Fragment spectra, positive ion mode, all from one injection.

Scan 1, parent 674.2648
85.0288:27[C4H5O2+] 97.0288:8[C5H5O2+] 127.0390:11[C6H7O3+] 145.0494:21[C6H9O4+] 151.0388:18[C8H7O3+] 163.0600:5[C6H11O5+] 165.0908:100[C10H13O2+] 315.1218:9[C18H19O5+]
Assignment: C30H44NO16+; most likely C30H40O16 as [M+NH4]+. No structure assigned. Likely class: Tannins. Confidence 0.99. It comes off at 4.9 min.

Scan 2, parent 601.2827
141.0523:5[C5H10NaO3+] 185.0421:7[C6H10NaO5+] 201.0368:25[C6H10NaO6+] 319.0999:19[C11H20NaO9+] 347.0942:25[C12H20NaO10+] 363.0892:38[C12H20NaO11+] 365.1047:100[C12H22NaO11+] 541.2625:6[C25H42NaO11+ (C2H4O2 lost)] 583.2712:28[C27H44NaO12+ (H2O lost)] 601.2825:87[precursor]
Assignment: C27H46NaO13+; most likely C27H46O13 as [M+Na]+. No structure assigned. Likely class: Prenol lipids. Confidence 0.98. It comes off at 5.0 min.

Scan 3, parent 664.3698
98.0604:7[C5H8NO+] 100.1123:100[C6H14N+] 120.0809:14[C8H10N+] 126.0550:8[C6H8NO2+] 248.1275:8[C14H18NO3+] 395.1956:9[C23H27N2O4+] 468.2125:22[C25H30N3O6+] 509.2753:12[C28H37N4O5+] 537.2700:53[C29H37N4O6+] 664.3691:32[precursor]
Assignment: C36H50N5O7+; most likely C36H49N5O7 as [M+H]+. No structure assigned. Confidence 0.93. It comes off at 5.0 min.
Structure candidates for C36H49N5O7 [M+H]+, most likely first: CCC(C)C(NC)C(=O)N1CCCC1C(=O)NC1C(=O)NC(Cc2ccccc2)C(=O)NC(C(=O)O)Cc2ccc(cc2)OC1C(C)C (in silico): 0.10; not listed: 0.90

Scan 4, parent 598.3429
85.0287:36[C4H5O2+] 85.0654:12[C5H9O+] 127.0389:18[C6H7O3+] 145.0490:41[C6H9O4+] 161.1326:16[C12H17+] 203.1795:78[C15H23+] 209.1885:39 221.1896:100[C15H25O+] 239.2003:75[C15H27O2+] 337.7686:13
Assignment: C27H52NO13+; most likely C27H48O13 as [M+NH4]+. No structure assigned. Confidence 0.99. It comes off at 5.0 min.
Structure candidates for C27H48O13 [M+NH4]+, most likely first: CC(C)C1CCC2(C)C(CCC2(O)COC2OC(CO)C(O)C(O)C2O)C1COC1OC(CO)C(O)C(O)C1O: 0.38; not listed: 0.62

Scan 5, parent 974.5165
81.0704:100[C6H9+] 85.0289:42[C4H5O2+] 95.0859:10[C7H11+] 97.0287:9[C5H5O2+] 127.0389:25[C6H7O3+] 137.1324:80[C10H17+] 145.0494:79[C6H9O4+] 163.0599:42[C6H11O5+] 289.0911:5[C12H17O8+] 325.1124:34[C12H21O10+]
Assignment: C44H80NO22+; most likely C22H38O11 as [2M+NH4]+. No structure assigned. Another ion of the same compound would help confirm this. Confidence 0.92. It comes off at 5.1 min.

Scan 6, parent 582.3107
85.0288:21[C4H5O2+] 109.1013:8[C8H13+] 127.0389:12[C6H7O3+] 145.0493:25[C6H9O4+] 163.0598:9[C6H11O5+] 163.1479:8[C12H19+] 167.1065:6[C10H15O2+] 187.1478:23[C14H19+] 205.1584:26[C14H21O+] 223.1688:100[C14H23O2+]
Assignment: C26H48NO13+; most likely C26H44O13 as [M+NH4]+. No structure assigned. Confidence 0.99. It comes off at 5.2 min.

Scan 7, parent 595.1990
271.0938:14[C14H16NaO4+] 347.0944:100[C12H20NaO10+] 595.1990:73[precursor]
Assignment: C26H36NaO14+; most likely C26H36O14 as [M+Na]+. No structure assigned. Confidence 0.99. It comes off at 5.3 min.
Structure candidates for C26H36O14 [M+Na]+, most likely first: omubioside, CC1(C)C=Cc2c(ccc(CCC(=O)O)c2OC2OC(COC3OC(CO)C(O)C(O)C3O)C(O)C(O)C2O)O1: 0.10; not listed: 0.90

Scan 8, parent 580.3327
85.0289:10 95.0857:4[C7H11+] 127.0390:4 133.1010:4[C10H13+] 145.0493:13[C6H9O4+] 147.1167:15[C11H15+] 161.1322:4[C12H17+] 163.0596:5[C6H11O5+] 203.1792:100[C15H23+] 221.1895:19[C15H25O+]
Assignment: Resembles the [M+NH4]+ spectrum of Lyciumoside I (C=CC(C)(CCC=C(C)CCC=C(C)CCC=C(C)COC1OC(CO)C(O)C(O)C1O)OC1OC(CO)C(O)C(O)C1O, m/z 648.3954); the precursor differs by -C5H8. (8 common, 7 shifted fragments) Ion C27H50NO12+, neutral C27H46O12. The formula is firmer than the structure. It comes off at 5.4 min.

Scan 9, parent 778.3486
85.0289:56[C4H5O2+] 93.0702:38[C7H9+] 105.0339:16[C7H5O+] 107.0858:47[C8H11+] 127.0389:31[C6H7O3+] 135.1168:100[C10H15+] 145.0494:81[C6H9O4+] 163.0602:38[C6H11O5+] 257.1526:14 325.1132:16[C12H21O10+]
Assignment: C35H56NO18+; most likely C35H52O18 as [M+NH4]+. No structure assigned. Confidence 0.95. It comes off at 5.4 min.

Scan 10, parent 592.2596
85.0288:24[C4H5O2+] 97.0287:7[C5H5O2+] 105.0337:100[C7H5O+] 127.0390:12[C6H7O3+] 129.0910:26[C7H13O2+] 145.0494:21[C6H9O4+] 163.0601:5[C6H11O5+] 233.1170:21[C14H17O3+] 251.1280:7[C14H19O4+] 337.7975:5
Assignment: Best ion formula, uncertain: C26H42NO14+. Confidence 0.59. It comes off at 5.4 min.

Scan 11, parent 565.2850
81.0704:13[C6H9+] 85.0289:19[C4H5O2+] 95.0858:18[C7H11+] 109.1013:19[C8H13+] 121.1013:15[C9H13+] 145.0494:14[C6H9O4+] 163.1479:20[C12H19+] 187.1478:40[C14H19+] 205.1585:36[C14H21O+] 223.1689:100[C14H23O2+]
Assignment: The ion is C26H45O13+. Confidence 0.99. It comes off at 5.5 min.

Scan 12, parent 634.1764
145.0283:13[C9H5O2+] 153.1275:8[C10H17O+] 163.0388:55[C9H7O3+] 177.0544:100[C10H9O3+]
Assignment: The ion is C29H32NO15+. Likely class: Carboxylic acids and derivatives. Confidence 0.98. It comes off at 5.5 min.

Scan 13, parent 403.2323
95.0858:36[C7H11+] 107.0857:22[C8H11+] 109.1013:34[C8H13+] 121.1011:31[C9H13+] 149.0959:23[C10H13O+] 153.0908:27[C9H13O2+] 163.1478:30[C12H19+] 187.1478:51[C14H19+] 205.1584:43[C14H21O+] 223.1688:100[C14H23O2+]
Assignment: C20H35O8+; most likely C20H34O8 as [M+H]+. No structure assigned. Confidence 0.72. It comes off at 5.5 min.

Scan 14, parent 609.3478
71.0497:23[C4H7O+] 85.0289:23[C4H5O2+] 95.0858:25[C7H11+] 109.1014:47[C8H13+] 135.1167:26[C10H15+] 163.1478:39[C12H19+] 181.1584:29[C12H21O+] 231.2103:32[C17H27+] 249.2209:70[C17H29O+] 267.2314:100[C17H31O2+]
Assignment: The ion is C29H53O13+. Confidence 0.96. It comes off at 5.5 min.

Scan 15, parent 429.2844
71.0498:63[C4H7O+] 81.0703:41[C6H9+] 85.0289:46[C4H5O2+] 95.0858:47[C7H11+] 109.1014:100[C8H13+] 135.1167:44[C10H15+] 163.1479:85[C12H19+] 181.1584:51[C12H21O+] 249.2210:77[C17H29O+] 267.2313:72[C17H31O2+]
Assignment: Best ion formula, uncertain: C23H41O7+. Confidence 0.75. It comes off at 5.5 min.

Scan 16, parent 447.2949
71.0497:37[C4H7O+] 95.0859:32[C7H11+] 109.1014:64[C8H13+] 135.1167:34[C10H15+] 149.1325:28[C11H17+] 163.1480:58[C12H19+] 181.1586:35[C12H21O+] 231.2103:33[C17H27+] 249.2210:64[C17H29O+] 267.2315:100[C17H31O2+]
Assignment: C23H43O8+; most likely C23H42O8 as [M+H]+. No structure assigned. Confidence 0.76. It comes off at 5.5 min.

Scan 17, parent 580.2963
85.0289:33[C4H5O2+] 97.0287:9[C5H5O2+] 97.0651:9[C6H9O+] 123.0804:12[C8H11O+] 127.0390:14[C6H7O3+] 145.0494:29[C6H9O4+] 151.0752:19[C9H11O2+] 203.1428:11[C14H19O+] 221.1533:100[C14H21O2+] 239.1638:48[C14H23O3+]
Assignment: C26H46NO13+; most likely C26H42O13 as [M+NH4]+. No structure assigned. Confidence 0.99. It comes off at 5.6 min.

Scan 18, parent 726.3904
85.0289:57[C4H5O2+] 95.0859:22[C7H11+] 97.0287:12[C5H5O2+] 109.1014:24[C8H13+] 127.0389:31[C6H7O3+] 145.0494:99[C6H9O4+] 149.1324:81[C11H17+] 163.0598:51[C6H11O5+] 205.1949:100[C15H25+] 325.1124:38[C12H21O10+]
Assignment: C33H60NO16+; most likely C33H56O16 as [M+NH4]+. No structure assigned. Likely class: Prenol lipids. Confidence 0.98. It comes off at 5.6 min.

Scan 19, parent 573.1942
252.9013:4 333.0790:12[C11H18NaO10+] 412.0217:4 451.1570:100[C20H28NaO10+] 573.1955:51[precursor]
Assignment: The ion is C27H34NaO12+. Confidence 0.95. It comes off at 5.6 min.

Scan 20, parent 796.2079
145.0281:11[C9H5O2+] 163.0388:69[C9H7O3+] 177.0544:100[C10H9O3+]
Assignment: The ion is C38H38NO18+. Likely class: Carboxylic acids and derivatives. Confidence 0.93. It comes off at 5.8 min.

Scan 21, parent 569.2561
333.0786:100[C11H18NaO10+] 335.0943:23[C11H20NaO10+] 469.2031:7[C21H34NaO10+] 569.2556:97[precursor]
Assignment: C26H42NaO12+; most likely C26H42O12 as [M+Na]+. No structure assigned. Confidence 0.98. It comes off at 5.9 min.

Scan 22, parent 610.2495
85.0289:22[C4H5O2+] 105.0187:15[C3H5O4+] 127.0387:34[C6H7O3+] 137.0594:38[C8H9O2+] 145.0490:16[C6H9O4+] 151.0750:38[C9H11O2+] 203.1062:100[C13H15O2+] 221.1165:18[C13H17O3+] 249.0761:23[C13H13O5+] 327.1586:89[C20H23O4+]
Assignment: C29H40NO13+; most likely C29H36O13 as [M+NH4]+. No structure assigned. Likely class: Lignan glycosides. Confidence 0.97. It comes off at 6.0 min.

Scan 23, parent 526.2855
85.0288:100[C4H5O2+] 91.0394:10[C3H7O3+] 97.0287:26[C5H5O2+] 109.0287:9[C6H5O2+] 127.0389:40[C6H7O3+] 145.0494:90[C6H9O4+] 149.1322:15[C11H17+] 163.0602:17[C6H11O5+] 167.1426:31[C11H19O+] 185.1534:45[C11H21O2+]
Assignment: C23H44NO12+; most likely C23H40O12 as [M+NH4]+. No structure assigned. Confidence 0.99. It comes off at 6.0 min.

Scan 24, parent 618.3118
81.0704:21[C6H9+] 85.0288:13[C4H5O2+] 85.0652:11[C5H9O+] 95.0858:14[C7H11+] 97.0287:4 105.0337:4[C7H5O+] 127.0390:6[C6H7O3+] 137.1323:27[C10H17+] 145.0493:10[C6H9O4+] 155.1428:100[C10H19O+]
Assignment: C29H48NO13+; most likely C29H44O13 as [M+NH4]+. No structure assigned. Confidence 0.99. It comes off at 6.1 min.

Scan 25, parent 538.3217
85.0289:100[C4H5O2+] 95.0858:33[C7H11+] 97.0288:24[C5H5O2+] 97.1015:23[C7H13+] 109.1014:63[C8H13+] 123.1169:57[C9H15+] 127.0390:40[C6H7O3+] 145.0494:75[C6H9O4+] 179.1791:48[C13H23+] 197.1897:21[C13H25O+]
Assignment: C25H48NO11+; most likely C25H44O11 as [M+NH4]+. No structure assigned. Likely class: Fatty Acyls. Confidence 0.98. It comes off at 6.2 min.

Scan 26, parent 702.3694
95.0858:73[C7H11+] 109.1011:14[C8H13+] 119.0856:38[C9H11+] 121.1011:24[C9H13+] 147.1166:21[C11H15+] 161.1325:20[C12H17+] 163.1478:15[C12H19+] 203.1792:100[C15H23+] 221.1896:23[C15H25O+] 343.2257:16[C22H31O3+]
Assignment: C34H56NO14+; most likely C34H52O14 as [M+NH4]+. No structure assigned. Confidence 0.93. It comes off at 6.2 min.

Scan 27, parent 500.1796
81.0704:96[C6H9+] 85.0288:29[C4H5O2+] 97.0287:28[C5H5O2+] 105.0184:100[C3H5O4+] 127.0389:88[C6H7O3+] 145.0495:46[C6H9O4+] 231.0493:61[C9H11O7+] 249.0601:56[C9H13O8+] 266.0866:68[C9H16NO8+] 284.0968:85[C9H18NO9+]
Assignment: The ion is C19H34NO12S+. Confidence 0.96. It comes off at 6.7 min.

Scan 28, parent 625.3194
135.9094:6 208.0934:7 359.2552:38[C21H36NaO3+] 377.2668:23[C21H38NaO4+] 539.3163:13 581.3296:60[C29H50NaO10+ (CO2 lost)] 602.1390:7 625.3189:100[precursor]
Assignment: C30H50NaO12+; most likely C30H50O12 as [M+Na]+. No structure assigned. Confidence 0.96. It comes off at 6.7 min.

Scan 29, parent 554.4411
102.0917:4 115.0392:3 123.1167:20[C9H15+] 283.2625:15[C18H35O2+] 340.3204:100[C21H42NO2+] 366.3373:5[C23H44NO2+] 554.4418:45[precursor]
Assignment: The ion is C32H60NO6+. Likely class: Fatty Acyls. Confidence 0.96. It comes off at 7.7 min.

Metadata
Source: Gardenia jasminoides
Acquired on: Orbitrap Fusion
Material: flower
Setting: botanical garden, adult live plants
Study: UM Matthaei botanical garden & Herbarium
Tags: Plant peptides
